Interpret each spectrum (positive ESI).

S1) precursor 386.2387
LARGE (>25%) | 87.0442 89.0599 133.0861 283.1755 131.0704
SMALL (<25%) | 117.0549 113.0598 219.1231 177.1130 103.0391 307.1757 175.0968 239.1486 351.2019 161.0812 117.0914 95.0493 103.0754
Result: Ion C16H36NO9+, likely [M+NH4]+ of C16H32O9; structure open. (p = 0.92). Observed at 3.9 min.
Candidates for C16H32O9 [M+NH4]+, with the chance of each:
COC(=O)CCOCCOCCOCCOCCOCCOCCO 0.13
none of these 0.87
Fragment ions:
87.0442: C4H7O2+
89.0599: C4H9O2+
103.0391: C4H7O3+
113.0598: C6H9O2+
117.0549: C5H9O3+
131.0704: C6H11O3+
133.0861: C6H13O3+
175.0968: C8H15O4+
177.1130: C8H17O4+
239.1486: C10H23O6+
283.1755: C12H27O7+
307.1757: C14H27O7+ (loss of C2H9NO2)

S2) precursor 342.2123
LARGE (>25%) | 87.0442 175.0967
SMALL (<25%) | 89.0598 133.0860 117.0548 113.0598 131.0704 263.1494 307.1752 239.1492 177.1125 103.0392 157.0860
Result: Ion C14H32NO8+, likely [M+NH4]+ of C14H28O8; structure open. (p = 0.99). Observed at 3.7 min.
Candidates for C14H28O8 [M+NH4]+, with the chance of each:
formylmethyl hexaethylene glycol, O=CCOCCOCCOCCOCCOCCOCCO 0.20
O=C(O)CCCOCCOCCOCCOCCOCCO (in silico) 0.04
1,4,7,10,13,16-hexaoxacycloicosane-18,19-diol, OC1COCCOCCOCCOCCOCCOCC1O 0.04
none of these 0.72
Fragment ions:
87.0442: C4H7O2+
89.0598: C4H9O2+
113.0598: C6H9O2+
117.0548: C5H9O3+
131.0704: C6H11O3+
133.0860: C6H13O3+
175.0967: C8H15O4+
239.1492: C10H23O6+
263.1494: C12H23O6+ (loss of C2H9NO2)
307.1752: C14H27O7+ (loss of H2O + NH3)

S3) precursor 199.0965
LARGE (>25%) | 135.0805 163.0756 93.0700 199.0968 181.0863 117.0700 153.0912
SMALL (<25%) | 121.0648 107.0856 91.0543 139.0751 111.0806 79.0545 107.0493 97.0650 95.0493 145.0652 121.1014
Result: The ion is C10H15O4+. (p = 1.00). Observed at 3.5 min.
Fragment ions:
79.0545: C6H7+
91.0543: C7H7+
93.0700: C7H9+
95.0493: C6H7O+
97.0650: C6H9O+
107.0493: C7H7O+ (loss of C3H8O3)
107.0856: C8H11+ (loss of C2H4O4)
111.0806: C7H11O+ (loss of C3H4O3)
117.0700: C9H9+ (loss of CH6O4)
121.0648: C8H9O+ (loss of C2H6O3)
135.0805: C9H11O+ (loss of CH2O2 + H2O)
139.0751: C8H11O2+ (loss of C2H4O2)
145.0652: C10H9O+ (loss of 3 H2O)
153.0912: C9H13O2+ (loss of CH2O2)
163.0756: C10H11O2+ (loss of 2 H2O)
181.0863: C10H13O3+ (loss of H2O)
199.0968: C10H15O4+ precursor

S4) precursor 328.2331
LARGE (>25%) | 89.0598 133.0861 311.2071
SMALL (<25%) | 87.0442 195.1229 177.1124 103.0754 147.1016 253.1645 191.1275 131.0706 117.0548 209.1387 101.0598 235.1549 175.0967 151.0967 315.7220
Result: Ion C14H34NO7+, likely [M+NH4]+ of C14H30O7; structure open. Likely class: Organooxygen compounds. (p = 0.99). Observed at 3.8 min.
Candidates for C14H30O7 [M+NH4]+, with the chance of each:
OCCCOCCOCCOCCOCCOCCCO 0.10
OCCCOCCCOCCOCCOCCOCCO (in silico) 0.05
CC(O)COC(C)COCCOCCOCCOCCO (in silico) 0.04
none of these 0.81
Fragment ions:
87.0442: C4H7O2+
89.0598: C4H9O2+
103.0754: C5H11O2+
117.0548: C5H9O3+
131.0706: C6H11O3+
133.0861: C6H13O3+
147.1016: C7H15O3+
177.1124: C8H17O4+
195.1229: C8H19O5+
253.1645: C11H25O6+ (loss of C3H9NO)
311.2071: C14H31O7+ (loss of NH3)

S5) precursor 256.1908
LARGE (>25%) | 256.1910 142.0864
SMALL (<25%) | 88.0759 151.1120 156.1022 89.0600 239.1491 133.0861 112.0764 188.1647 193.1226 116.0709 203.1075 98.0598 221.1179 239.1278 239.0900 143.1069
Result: The ion is C14H26NO3+. (p = 0.98). Observed at 3.8 min.
Fragment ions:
88.0759: C4H10NO+
98.0598: C5H8NO+
112.0764: C6H10NO+
116.0709: C5H10NO2+
142.0864: C7H12NO2+
151.1120: C10H15O+
156.1022: C8H14NO2+
188.1647: C10H22NO2+ (loss of C4H4O)
193.1226: C12H17O2+ (loss of C2H9NO)
256.1910: C14H26NO3+ precursor

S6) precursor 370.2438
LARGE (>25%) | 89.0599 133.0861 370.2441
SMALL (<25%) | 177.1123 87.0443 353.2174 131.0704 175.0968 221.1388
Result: Ion C16H36NO8+, likely [M+NH4]+ of C16H32O8; structure open. (p = 0.89). Observed at 4.2 min.
Candidates, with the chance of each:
1,4,7,10,13,16,19,22-octaoxacyclotetracosane, C1COCCOCCOCCOCCOCCOCCOCCO1 as [M+NH4]+ 0.35
NCCOCCOCCOCCOCCOCCOCCOCCO as [M+H]+ 0.04
none of these 0.61
Fragment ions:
87.0443: C4H7O2+
89.0599: C4H9O2+
133.0861: C6H13O3+
177.1123: C8H17O4+
353.2174: C16H33O8+ (loss of NH3)
370.2441: C16H36NO8+ precursor

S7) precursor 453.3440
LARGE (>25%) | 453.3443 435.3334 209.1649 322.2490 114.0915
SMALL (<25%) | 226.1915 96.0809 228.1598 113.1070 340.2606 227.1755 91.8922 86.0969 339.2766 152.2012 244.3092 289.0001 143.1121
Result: The ion is C24H45N4O4+. Likely class: Lactams. (p = 0.99). Observed at 4.3 min.
Fragment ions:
86.0969: C5H12N+
96.0809: C6H10N+
113.1070: C6H13N2+
114.0915: C6H12NO+
209.1649: C12H21N2O+
226.1915: C12H24N3O+
227.1755: C12H23N2O2+
228.1598: C12H22NO3+
322.2490: C18H32N3O2+
339.2766: C18H35N4O2+
340.2606: C18H34N3O3+
435.3334: C24H43N4O3+ (loss of H2O)
453.3443: C24H45N4O4+ precursor

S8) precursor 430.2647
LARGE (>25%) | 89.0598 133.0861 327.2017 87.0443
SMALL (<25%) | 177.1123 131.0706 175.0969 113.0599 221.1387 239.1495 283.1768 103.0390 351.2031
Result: Ion C18H40NO10+, likely [M+NH4]+ of C18H36O10; structure open. Likely class: Organooxygen compounds. (p = 0.98). Observed at 4.1 min.
Candidates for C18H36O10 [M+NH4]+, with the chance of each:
COC(=O)CCOCCOCCOCCOCCOCCOCCOCCO 0.10
O=C(O)CCCOCCOCCOCCOCCOCCOCCOCCO (in silico) 0.06
CC(=O)C(O)COCCOCCOCCOCCOCCOCCOCCO (in silico) 0.03
none of these 0.81
Fragment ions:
87.0443: C4H7O2+
89.0598: C4H9O2+
113.0599: C6H9O2+
131.0706: C6H11O3+
133.0861: C6H13O3+
175.0969: C8H15O4+
177.1123: C8H17O4+
221.1387: C10H21O5+
327.2017: C14H31O8+

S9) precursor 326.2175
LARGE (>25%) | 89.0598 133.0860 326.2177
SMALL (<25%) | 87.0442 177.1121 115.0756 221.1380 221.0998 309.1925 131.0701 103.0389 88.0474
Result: Ion C14H32NO7+, likely [M+NH4]+ of C14H28O7; structure open. (p = 0.93). Observed at 4.0 min.
Candidates, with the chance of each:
21-Crown-7, C1COCCOCCOCCOCCOCCOCCO1 as [M+NH4]+ 0.45
C=COCCOCCOCCOCCOCCOCCO as [M+NH4]+ 0.12
2-methyl-1,3,6,9,12,15,18-heptaoxacycloicosane, CC1OCCOCCOCCOCCOCCOCCO1 as [M+NH4]+ 0.07
NCCOCCOCCOCCOCCOCCOCCO as [M+H]+ 0.03
none of these 0.33
Fragment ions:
87.0442: C4H7O2+
89.0598: C4H9O2+
115.0756: C6H11O2+
133.0860: C6H13O3+
177.1121: C8H17O4+
221.1380: C10H21O5+
326.2177: C14H32NO7+ precursor

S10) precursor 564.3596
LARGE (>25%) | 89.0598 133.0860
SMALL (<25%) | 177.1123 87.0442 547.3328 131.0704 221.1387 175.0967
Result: [M+NH4]+ of dodecaethylene glycol (C24H50O13); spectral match. OCCOCCOCCOCCOCCOCCOCCOCCOCCOCCOCCOCCO. Observed at 4.3 min.
Fragment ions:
87.0442: C4H7O2+
89.0598: C4H9O2+
131.0704: C6H11O3+
133.0860: C6H13O3+
175.0967: C8H15O4+
177.1123: C8H17O4+
221.1387: C10H21O5+
547.3328: C24H51O13+ (loss of NH3)

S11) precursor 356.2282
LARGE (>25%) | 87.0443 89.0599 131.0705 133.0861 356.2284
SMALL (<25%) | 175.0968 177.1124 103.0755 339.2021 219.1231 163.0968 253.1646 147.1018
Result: Ion C15H34NO8+, likely [M+NH4]+ of C15H30O8; structure open. (p = 0.92). Observed at 4.2 min.
Candidates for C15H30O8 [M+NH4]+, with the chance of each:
COCCOCCOCCOCCOCCOCCC(=O)OC 0.40
COCCOCCOCCOCCOCCOCCOCC=O 0.04
none of these 0.56
Fragment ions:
87.0443: C4H7O2+
89.0599: C4H9O2+
103.0755: C5H11O2+
131.0705: C6H11O3+
133.0861: C6H13O3+
163.0968: C7H15O4+
175.0968: C8H15O4+
177.1124: C8H17O4+
253.1646: C11H25O6+
339.2021: C15H31O8+ (loss of NH3)
356.2284: C15H34NO8+ precursor

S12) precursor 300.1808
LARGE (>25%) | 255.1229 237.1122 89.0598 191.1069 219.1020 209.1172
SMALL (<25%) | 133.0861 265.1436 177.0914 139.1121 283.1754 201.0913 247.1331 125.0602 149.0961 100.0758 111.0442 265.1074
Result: Ion C15H26NO5+, likely [M+NH4]+ of C15H22O5; structure open. (p = 0.94). Observed at 4.5 min.
Fragment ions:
89.0598: C4H9O2+
111.0442: C6H7O2+
125.0602: C7H9O2+
133.0861: C6H13O3+
139.1121: C9H15O+
149.0961: C10H13O+
191.1069: C12H15O2+
201.0913: C13H13O2+ (loss of C2H13NO3)
209.1172: C12H17O3+ (loss of C3H9NO2)
219.1020: C13H15O3+ (loss of C2H11NO2)
237.1122: C13H17O4+ (loss of C2H9NO)
247.1331: C15H19O3+ (loss of 2 H2O + NH3)
255.1229: C13H19O5+ (loss of C2H7N)
265.1436: C15H21O4+ (loss of H2O + NH3)

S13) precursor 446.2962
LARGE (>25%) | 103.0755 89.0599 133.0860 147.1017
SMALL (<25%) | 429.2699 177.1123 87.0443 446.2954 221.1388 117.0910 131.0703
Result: Ion C19H44NO10+, likely [M+NH4]+ of C19H40O10; structure open. Likely class: Organooxygen compounds. (p = 0.98). Observed at 4.3 min.
Candidates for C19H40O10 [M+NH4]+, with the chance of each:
nonaethylene glycol monomethyl ether, COCCOCCOCCOCCOCCOCCOCCOCCOCCO 0.50
none of these 0.50
Fragment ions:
87.0443: C4H7O2+
89.0599: C4H9O2+
103.0755: C5H11O2+
133.0860: C6H13O3+
147.1017: C7H15O3+
177.1123: C8H17O4+
429.2699: C19H41O10+ (loss of NH3)
446.2954: C19H44NO10+ precursor

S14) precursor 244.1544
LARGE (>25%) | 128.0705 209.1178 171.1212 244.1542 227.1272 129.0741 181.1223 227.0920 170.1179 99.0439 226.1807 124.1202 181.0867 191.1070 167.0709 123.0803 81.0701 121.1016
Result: The ion is C12H22NO4+. (p = 0.99). Observed at 3.5 min.
Fragment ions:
81.0701: C6H9+
99.0439: C5H7O2+
167.0709: C9H11O3+ (loss of C3H11NO)
170.1179: C9H16NO2+ (loss of C3H6O2)
181.0867: C10H13O3+ (loss of C2H9NO)
181.1223: C11H17O2+ (loss of CH5NO2)
191.1070: C12H15O2+ (loss of 2 H2O + NH3)
209.1178: C12H17O3+ (loss of H2O + NH3)
227.1272: C12H19O4+ (loss of NH3)
244.1542: C12H22NO4+ precursor

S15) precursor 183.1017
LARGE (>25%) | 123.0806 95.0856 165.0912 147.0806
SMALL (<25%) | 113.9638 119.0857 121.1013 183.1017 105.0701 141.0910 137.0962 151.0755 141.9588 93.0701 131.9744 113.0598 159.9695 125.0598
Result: Ion C10H15O3+, likely [M+H]+ of C10H14O3; structure open. (p = 0.89). Observed at 4.2 min.
Fragment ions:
93.0701: C7H9+ (loss of C3H6O3)
95.0856: C7H11+ (loss of C3H4O3)
105.0701: C8H9+ (loss of C2H6O3)
113.0598: C6H9O2+ (loss of C4H6O)
119.0857: C9H11+ (loss of CH2O2 + H2O)
137.0962: C9H13O+ (loss of CH2O2)
141.0910: C8H13O2+ (loss of C2H2O)
147.0806: C10H11O+ (loss of 2 H2O)
151.0755: C9H11O2+ (loss of CH4O)
165.0912: C10H13O2+ (loss of H2O)
183.1017: C10H15O3+ precursor

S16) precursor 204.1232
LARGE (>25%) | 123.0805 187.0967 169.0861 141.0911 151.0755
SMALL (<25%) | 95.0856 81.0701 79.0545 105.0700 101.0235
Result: The ion is C9H18NO4+. (p = 1.00). Observed at 3.9 min.
Fragment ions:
79.0545: C6H7+
81.0701: C6H9+
95.0856: C7H11+
105.0700: C8H9+ (loss of CH9NO4)
141.0911: C8H13O2+ (loss of CH5NO2)
151.0755: C9H11O2+ (loss of 2 H2O + NH3)
169.0861: C9H13O3+ (loss of H2O + NH3)
187.0967: C9H15O4+ (loss of NH3)

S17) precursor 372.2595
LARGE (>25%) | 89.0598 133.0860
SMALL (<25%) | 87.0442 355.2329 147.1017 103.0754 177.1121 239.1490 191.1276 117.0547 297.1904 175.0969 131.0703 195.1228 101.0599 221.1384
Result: Ion C16H38NO8+, likely [M+NH4]+ of C16H34O8; structure open. (p = 0.94). Observed at 4.1 min.
Candidates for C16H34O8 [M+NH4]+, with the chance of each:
CCOCCOCCOCCOCCOCCOCCOCCO 0.30
none of these 0.70
Fragment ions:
87.0442: C4H7O2+
89.0598: C4H9O2+
103.0754: C5H11O2+
117.0547: C5H9O3+
131.0703: C6H11O3+
133.0860: C6H13O3+
147.1017: C7H15O3+
175.0969: C8H15O4+
177.1121: C8H17O4+
191.1276: C9H19O4+
239.1490: C10H23O6+
297.1904: C13H29O7+ (loss of C3H9NO)
355.2329: C16H35O8+ (loss of NH3)

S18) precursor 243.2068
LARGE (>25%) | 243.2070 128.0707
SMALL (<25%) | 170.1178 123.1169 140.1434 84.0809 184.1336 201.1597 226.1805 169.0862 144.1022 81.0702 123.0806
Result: Ion C13H27N2O2+, likely [M+H]+ of C13H26N2O2; structure open. (p = 0.90). Observed at 3.5 min.
Candidates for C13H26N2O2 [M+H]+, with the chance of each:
propan-2-yl N-(2,2,6,6-tetramethylpiperidin-4-yl)carbamate, CC(C)OC(=O)NC1CC(C)(C)NC(C)(C)C1 0.29
CCCOC(=O)NC1CC(C)(C)NC(C)(C)C1 (in silico) 0.03
none of these 0.68
Fragment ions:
84.0809: C5H10N+
123.1169: C9H15+
128.0707: C6H10NO2+
140.1434: C9H18N+
170.1178: C9H16NO2+ (loss of C4H11N)
184.1336: C10H18NO2+ (loss of C3H9N)
201.1597: C10H21N2O2+ (loss of C3H6)
226.1805: C13H24NO2+ (loss of NH3)
243.2070: C13H27N2O2+ precursor

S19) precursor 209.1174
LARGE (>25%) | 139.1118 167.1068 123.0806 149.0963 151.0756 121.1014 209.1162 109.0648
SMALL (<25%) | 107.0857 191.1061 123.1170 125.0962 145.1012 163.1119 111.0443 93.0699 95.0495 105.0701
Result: The ion is C12H17O3+. (p = 1.00). Observed at 4.2 min.
Fragment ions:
93.0699: C7H9+
95.0495: C6H7O+
105.0701: C8H9+
107.0857: C8H11+
109.0648: C7H9O+
111.0443: C6H7O2+ (loss of C6H10O)
123.1170: C9H15+ (loss of C3H2O3)
125.0962: C8H13O+ (loss of C4H4O2)
139.1118: C9H15O+ (loss of C3H2O2)
145.1012: C11H13+ (loss of CH2O2 + H2O)
149.0963: C10H13O+ (loss of C2H4O2)
151.0756: C9H11O2+ (loss of C3H6O)
163.1119: C11H15O+ (loss of CH2O2)
167.1068: C10H15O2+ (loss of C2H2O)
191.1061: C12H15O2+ (loss of H2O)
209.1162: C12H17O3+ precursor

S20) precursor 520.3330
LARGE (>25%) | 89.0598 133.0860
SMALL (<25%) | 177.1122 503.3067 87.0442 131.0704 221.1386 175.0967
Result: [M+NH4]+ of undecaethylene glycol (C22H46O12); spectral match. OCCOCCOCCOCCOCCOCCOCCOCCOCCOCCOCCO. Belongs to Organic oxygen compounds / Organooxygen compounds. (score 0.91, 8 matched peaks). Observed at 4.0 min.
Fragment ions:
87.0442: C4H7O2+
89.0598: C4H9O2+
131.0704: C6H11O3+
133.0860: C6H13O3+
175.0967: C8H15O4+
177.1122: C8H17O4+
221.1386: C10H21O5+
503.3067: C22H47O12+ (loss of NH3)

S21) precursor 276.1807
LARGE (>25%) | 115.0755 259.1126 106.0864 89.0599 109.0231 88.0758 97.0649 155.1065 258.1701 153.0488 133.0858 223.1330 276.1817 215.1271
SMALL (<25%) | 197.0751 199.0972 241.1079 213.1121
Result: The ion is C13H26NO5+. (p = 1.00). Observed at 4.0 min.
Fragment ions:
89.0599: C4H9O2+
97.0649: C6H9O+
115.0755: C6H11O2+
133.0858: C6H13O3+
155.1065: C9H15O2+
199.0972: C10H15O4+ (loss of C3H11NO)
213.1121: C11H17O4+ (loss of C2H9NO)
215.1271: C11H19O4+ (loss of C2H7NO)
223.1330: C13H19O3+ (loss of 2 H2O + NH3)
258.1701: C13H24NO4+ (loss of H2O)
276.1817: C13H26NO5+ precursor

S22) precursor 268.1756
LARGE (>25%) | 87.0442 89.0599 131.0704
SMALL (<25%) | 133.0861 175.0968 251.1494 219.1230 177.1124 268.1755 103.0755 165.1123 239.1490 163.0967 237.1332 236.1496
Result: Ion C11H26NO6+, likely [M+NH4]+ of C11H22O6; structure open. (p = 0.95). Observed at 3.4 min.
Candidates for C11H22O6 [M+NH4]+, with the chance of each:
COCCOCCOCCOCCOCC=O 0.22
methyl 3-[2-[2-(2-methoxyethoxy)ethoxy]ethoxy]propanoate, COCCOCCOCCOCCC(=O)OC 0.14
none of these 0.64
Fragment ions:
87.0442: C4H7O2+
89.0599: C4H9O2+
103.0755: C5H11O2+
131.0704: C6H11O3+
133.0861: C6H13O3+
165.1123: C7H17O4+
175.0968: C8H15O4+ (loss of C3H11NO2)
177.1124: C8H17O4+ (loss of C3H9NO2)
219.1230: C10H19O5+ (loss of CH7NO)
251.1494: C11H23O6+ (loss of NH3)
268.1755: C11H26NO6+ precursor

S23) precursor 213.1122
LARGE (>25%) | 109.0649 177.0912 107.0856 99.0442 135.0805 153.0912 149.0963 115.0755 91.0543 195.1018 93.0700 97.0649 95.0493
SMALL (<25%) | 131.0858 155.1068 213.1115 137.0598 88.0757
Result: The ion is C11H17O4+. (p = 1.00). Observed at 3.7 min.
Fragment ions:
91.0543: C7H7+
93.0700: C7H9+
95.0493: C6H7O+
97.0649: C6H9O+
99.0442: C5H7O2+
107.0856: C8H11+
109.0649: C7H9O+
115.0755: C6H11O2+ (loss of C5H6O2)
131.0858: C10H11+ (loss of CH6O4)
135.0805: C9H11O+ (loss of C2H6O3)
137.0598: C8H9O2+ (loss of C3H8O2)
149.0963: C10H13O+ (loss of CH2O2 + H2O)
153.0912: C9H13O2+ (loss of C2H4O2)
155.1068: C9H15O2+ (loss of C2H2O2)
177.0912: C11H13O2+ (loss of 2 H2O)
195.1018: C11H15O3+ (loss of H2O)
213.1115: C11H17O4+ precursor

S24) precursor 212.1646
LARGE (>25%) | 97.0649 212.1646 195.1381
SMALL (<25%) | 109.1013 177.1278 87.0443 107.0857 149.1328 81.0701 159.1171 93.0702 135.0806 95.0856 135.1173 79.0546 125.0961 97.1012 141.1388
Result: The ion is C12H22NO2+. (p = 0.99). Observed at 4.4 min.
Fragment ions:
79.0546: C6H7+
81.0701: C6H9+
87.0443: C4H7O2+
93.0702: C7H9+
95.0856: C7H11+
97.0649: C6H9O+
97.1012: C7H13+
107.0857: C8H11+
109.1013: C8H13+
125.0961: C8H13O+ (loss of C4H9NO)
135.0806: C9H11O+ (loss of C3H11NO)
135.1173: C10H15+ (loss of C2H7NO2)
149.1328: C11H17+ (loss of CH5NO2)
159.1171: C12H15+ (loss of 2 H2O + NH3)
177.1278: C12H17O+ (loss of H2O + NH3)
195.1381: C12H19O2+ (loss of NH3)
212.1646: C12H22NO2+ precursor

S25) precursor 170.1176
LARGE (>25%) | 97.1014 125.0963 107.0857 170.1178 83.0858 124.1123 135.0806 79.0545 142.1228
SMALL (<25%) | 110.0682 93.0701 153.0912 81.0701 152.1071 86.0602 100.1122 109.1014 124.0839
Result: The ion is C9H16NO2+. (p = 1.00). Observed at 4.0 min.
Fragment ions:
79.0545: C6H7+ (loss of C3H9NO2)
81.0701: C6H9+ (loss of C3H7NO2)
83.0858: C6H11+ (loss of C3H5NO2)
86.0602: C4H8NO+ (loss of C5H8O)
93.0701: C7H9+ (loss of C2H7NO2)
97.1014: C7H13+ (loss of C2H3NO2)
100.1122: C6H14N+ (loss of C3H2O2)
107.0857: C8H11+ (loss of CH5NO2)
109.1014: C8H13+ (loss of CH3NO2)
124.1123: C8H14N+ (loss of CH2O2)
125.0963: C8H13O+ (loss of CH3NO)
135.0806: C9H11O+ (loss of H2O + NH3)
142.1228: C8H16NO+ (loss of CO)
152.1071: C9H14NO+ (loss of H2O)
153.0912: C9H13O2+ (loss of NH3)
170.1178: C9H16NO2+ precursor

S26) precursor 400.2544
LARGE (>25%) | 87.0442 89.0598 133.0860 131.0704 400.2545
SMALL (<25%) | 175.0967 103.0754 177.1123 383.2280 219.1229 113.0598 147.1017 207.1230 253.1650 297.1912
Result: Ion C17H38NO9+, likely [M+NH4]+ of C17H34O9; structure open. (p = 0.99). Observed at 4.4 min.
Candidates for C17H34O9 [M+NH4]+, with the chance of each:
COCCOCCOCCOCCOCCOCCOCCC(=O)OC 0.30
none of these 0.70
Fragment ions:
87.0442: C4H7O2+
89.0598: C4H9O2+
103.0754: C5H11O2+
131.0704: C6H11O3+
133.0860: C6H13O3+
175.0967: C8H15O4+
177.1123: C8H17O4+
219.1229: C10H19O5+
383.2280: C17H35O9+ (loss of NH3)
400.2545: C17H38NO9+ precursor

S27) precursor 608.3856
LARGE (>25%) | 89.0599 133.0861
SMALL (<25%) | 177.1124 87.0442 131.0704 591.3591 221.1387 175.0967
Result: Tentative: HO-PEG13-OH (C26H54O14, [M+NH4]+), O(CCO)CCOCCOCCOCCOCCOCCOCCOCCOCCOCCOCCOCCO, or a close isomer. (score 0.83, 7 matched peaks). Observed at 4.4 min.
Fragment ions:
87.0442: C4H7O2+
89.0599: C4H9O2+
133.0861: C6H13O3+
177.1124: C8H17O4+
221.1387: C10H21O5+

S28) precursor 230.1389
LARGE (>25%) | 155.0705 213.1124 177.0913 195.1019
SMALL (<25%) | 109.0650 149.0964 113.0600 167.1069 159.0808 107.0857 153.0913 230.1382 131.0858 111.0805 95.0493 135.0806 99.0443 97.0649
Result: Ion C11H20NO4+, likely [M+NH4]+ of C11H16O4; structure open. Likely class: Lactones. (p = 0.92). Observed at 4.3 min.
Candidates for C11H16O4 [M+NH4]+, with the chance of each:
1-(2-methyl-5-oxooxolan-2-yl)hexane-2,5-dione, CC(=O)CCC(=O)CC1(C)CCC(=O)O1 0.25
5-(3-oxobutyl)-5-(2-oxopropyl)oxolan-2-one, CC(=O)CCC1(CC(C)=O)CCC(=O)O1 0.14
C=C1CC(C(C)=O)C(C)(CCC(=O)O)O1 0.05
4-[(2-methyl-5-oxooxolan-2-yl)methyl]pent-4-enoic acid, C=C(CCC(=O)O)CC1(C)CCC(=O)O1 0.04
none of these 0.52
Fragment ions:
95.0493: C6H7O+
107.0857: C8H11+
109.0650: C7H9O+
111.0805: C7H11O+
113.0600: C6H9O2+
131.0858: C10H11+ (loss of CH9NO4)
149.0964: C10H13O+ (loss of CH7NO3)
153.0913: C9H13O2+ (loss of C2H7NO2)
155.0705: C8H11O3+ (loss of C3H9NO)
159.0808: C11H11O+ (loss of H9NO3)
167.1069: C10H15O2+ (loss of CH5NO2)
177.0913: C11H13O2+ (loss of 2 H2O + NH3)
195.1019: C11H15O3+ (loss of H2O + NH3)
213.1124: C11H17O4+ (loss of NH3)
230.1382: C11H20NO4+ precursor

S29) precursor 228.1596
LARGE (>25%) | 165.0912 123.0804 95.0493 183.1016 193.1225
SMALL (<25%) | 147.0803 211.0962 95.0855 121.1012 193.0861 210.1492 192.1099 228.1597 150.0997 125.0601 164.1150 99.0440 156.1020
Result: Ion C12H22NO3+, likely [M+NH4]+ of C12H18O3; structure open. (p = 0.96). Observed at 4.3 min.
Candidates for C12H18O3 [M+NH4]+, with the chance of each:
Jasmonic acid, CCC=CCC1C(=O)CCC1CC(=O)O 0.16
none of these 0.84
Fragment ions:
95.0493: C6H7O+
95.0855: C7H11+
99.0440: C5H7O2+
125.0601: C7H9O2+
147.0803: C10H11O+ (loss of C2H11NO2)
156.1020: C8H14NO2+ (loss of C4H8O)
165.0912: C10H13O2+ (loss of C2H9NO)
183.1016: C10H15O3+ (loss of C2H7N)
193.1225: C12H17O2+ (loss of H2O + NH3)
210.1492: C12H20NO2+ (loss of H2O)
228.1597: C12H22NO3+ precursor

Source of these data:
Source given for the study: Ocean Environmental Samples
Instrument: Q Exactive
Method: Q Exactive LC-MS
Study: 220420 PlumesBlooms EnvMetabOrbi
Tags: Ocean
